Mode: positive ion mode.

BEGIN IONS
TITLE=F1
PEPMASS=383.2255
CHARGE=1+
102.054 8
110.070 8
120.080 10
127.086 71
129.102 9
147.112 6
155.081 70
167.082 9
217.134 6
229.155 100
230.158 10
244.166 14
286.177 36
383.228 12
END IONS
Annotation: C18H31N4O5+; most likely C18H30N4O5 as [M+H]+. No structure assigned. Likely class: Polypeptides. (p = 0.95). Eluted at 3.6 min.
Annotated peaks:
  102.054 C4H8NO2+
  110.070 C5H8N3+
  127.086 C6H11N2O+
  129.102 C6H13N2O+
  147.112 C6H15N2O2+
  155.081 C7H11N2O2+
  167.082 C8H11N2O2+
  217.134 C13H17N2O+ (C5H14N2O4 lost)
  286.177 C13H24N3O4+ (C5H7NO lost)
  383.228 precursor
Possible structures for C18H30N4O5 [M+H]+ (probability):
  0.09 CCC(C)C(NC(=O)C1CCCN1C(=O)CNC(=O)C1CCCN1)C(=O)O (in silico)
  0.05 CC(C)CC(NC(=O)C1CCCN1C(=O)CNC(=O)C1CCCN1)C(=O)O (in silico)
  0.86 other

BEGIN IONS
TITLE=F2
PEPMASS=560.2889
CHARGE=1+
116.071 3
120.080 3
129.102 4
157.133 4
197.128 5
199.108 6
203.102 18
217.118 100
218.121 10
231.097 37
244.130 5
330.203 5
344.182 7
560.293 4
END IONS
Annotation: C24H42N5O10+; most likely C24H41N5O10 as [M+H]+. No structure assigned. (p = 0.96). Eluted at 3.7 min.
Annotated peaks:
  129.102 C6H13N2O+
  157.133 C8H17N2O+
  197.128 C10H17N2O2+
  203.102 C8H15N2O4+
  217.118 C9H17N2O4+
  344.182 C15H26N3O6+
  560.293 precursor
Possible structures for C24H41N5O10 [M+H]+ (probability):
  0.12 CCC(C)C(NC(=O)C(CCC(=O)O)NC(=O)C(N)C(C)O)C(=O)N1CCCC1C(=O)NC(C(=O)O)C(C)O (in silico)
  0.07 CC(C)CC(NC(=O)C(CCC(=O)O)NC(=O)C(N)C(C)O)C(=O)N1CCCC1C(=O)NC(C(=O)O)C(C)O (in silico)
  0.81 other

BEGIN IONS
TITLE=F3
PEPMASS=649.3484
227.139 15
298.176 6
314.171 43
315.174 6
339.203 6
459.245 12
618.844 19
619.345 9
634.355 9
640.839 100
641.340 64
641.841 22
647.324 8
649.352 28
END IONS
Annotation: Unassigned. Eluted at 3.7 min.

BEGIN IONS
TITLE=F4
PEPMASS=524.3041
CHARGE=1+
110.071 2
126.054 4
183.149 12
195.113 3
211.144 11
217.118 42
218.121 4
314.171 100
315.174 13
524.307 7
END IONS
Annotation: C25H42N5O7+; most likely C25H41N5O7 as [M+H]+. No structure assigned. Likely class: Polypeptides. (p = 0.99). Eluted at 3.7 min.
Annotated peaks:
  183.149 C10H19N2O+
  211.144 C11H19N2O2+
  217.118 C9H17N2O4+
  524.307 precursor
Possible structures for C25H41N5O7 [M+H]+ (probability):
  0.16 CCC(C)C(NC(=O)C1CCCN1)C(=O)N1CCCC1C(=O)N1CCCC1C(=O)NC(C(=O)O)C(C)O (in silico)
  0.08 CC(C)CC(NC(=O)C1CCCN1)C(=O)N1CCCC1C(=O)N1CCCC1C(=O)NC(C(=O)O)C(C)O (in silico)
  0.76 other

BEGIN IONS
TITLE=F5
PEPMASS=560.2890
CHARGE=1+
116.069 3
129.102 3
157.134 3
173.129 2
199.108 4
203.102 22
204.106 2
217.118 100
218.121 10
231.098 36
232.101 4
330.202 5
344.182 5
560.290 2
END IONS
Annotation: C24H42N5O10+; most likely C24H41N5O10 as [M+H]+. No structure assigned. (p = 0.99). Eluted at 3.7 min.
Annotated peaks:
  199.108 C9H15N2O3+
  203.102 C8H15N2O4+
  217.118 C9H17N2O4+
  344.182 C15H26N3O6+
  560.290 precursor
Possible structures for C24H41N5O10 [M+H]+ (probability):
  0.12 CCC(C)C(NC(=O)C(CCC(=O)O)NC(=O)C(N)C(C)O)C(=O)N1CCCC1C(=O)NC(C(=O)O)C(C)O (in silico)
  0.07 CC(C)CC(NC(=O)C(CCC(=O)O)NC(=O)C(N)C(C)O)C(=O)N1CCCC1C(=O)NC(C(=O)O)C(C)O (in silico)
  0.81 other

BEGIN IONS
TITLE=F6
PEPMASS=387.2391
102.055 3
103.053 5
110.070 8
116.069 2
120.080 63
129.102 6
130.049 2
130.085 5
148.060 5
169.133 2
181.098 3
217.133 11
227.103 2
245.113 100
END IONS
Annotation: Unknown. Eluted at 3.8 min.

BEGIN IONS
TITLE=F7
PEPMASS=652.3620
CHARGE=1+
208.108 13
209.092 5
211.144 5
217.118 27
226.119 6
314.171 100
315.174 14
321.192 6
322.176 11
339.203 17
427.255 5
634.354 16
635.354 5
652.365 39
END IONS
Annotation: C30H50N7O9+; most likely C30H49N7O9 as [M+H]+. No structure assigned. (p = 0.96). Eluted at 4.0 min.
Annotated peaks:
  208.108 C10H14N3O2+
  209.092 C10H13N2O3+
  211.144 C11H19N2O2+
  634.354 C30H48N7O8+ (H2O lost)
  652.365 precursor
Possible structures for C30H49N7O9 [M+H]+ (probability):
  0.16 CC(C)CC(NC(=O)C1CCCN1C(=O)C(N)CCC(N)=O)C(=O)N1CCCC1C(=O)N1CCCC1C(=O)NC(C(=O)O)C(C)O (in silico)
  0.84 other

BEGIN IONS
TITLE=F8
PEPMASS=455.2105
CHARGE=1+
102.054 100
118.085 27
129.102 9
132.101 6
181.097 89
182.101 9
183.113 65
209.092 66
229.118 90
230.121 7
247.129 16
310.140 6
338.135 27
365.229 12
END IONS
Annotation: Ion formula C20H31N4O8+; adduct and structure open. (p = 0.93). Eluted at 4.2 min.
Annotated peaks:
  102.054 C4H8NO2+
  118.085 C5H12NO2+
  129.102 C6H13N2O+
  132.101 C6H14NO2+
  181.097 C9H13N2O2+
  183.113 C9H15N2O2+
  209.092 C10H13N2O3+
  229.118 C10H17N2O4+

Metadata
Source: Photorhabdus or Xenorhabdus
MS platform: impact
Preparation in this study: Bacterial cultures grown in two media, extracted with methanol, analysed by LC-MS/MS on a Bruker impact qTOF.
Material: bacterial culture extract
Extract: methanol
Method: Bruker impact qTOF LC-MS/MS
Dataset: PhotoXeno Thai screen
Repository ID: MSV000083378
